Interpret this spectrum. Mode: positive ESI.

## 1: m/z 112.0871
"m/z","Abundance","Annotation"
"68.050","38","C4H6N+ (loss of CH4N2)"
"70.065","416","C4H8N+ (loss of CH2N2)"
"85.076","39","C4H9N2+ (loss of HCN)"
"95.061","336","C5H7N2+ (loss of NH3)"
"96.045","180",""
"112.087","1000","C5H10N3+ (precursor)"
Likely formula C5H9N3 ([M+H]+, ion C5H10N3+). Estimated probability 0.94. Eluted at 13.6 min. Energy setting: 30.
Structure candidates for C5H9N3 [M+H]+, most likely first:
- 0.27 2,5-dihydropyrrole-1-carboximidamide, N=C(N)N1CC=CC1
- 0.14 6-methyl-4,5-dihydropyrimidin-2-amine, CC1=NC(N)=NCC1
- 0.04 5-imino-3,4-dihydro-2H-pyridin-6-amine, N=C1CCCN=C1N
- 0.55 not listed

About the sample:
Sample origin: Arabidopsis thaliana
MS platform: Thermo Q Exactive HF hybrid Orbitrap
Run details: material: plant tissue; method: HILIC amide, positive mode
Title: Arabidopsis Nit1 knockout metabolomics
Accession: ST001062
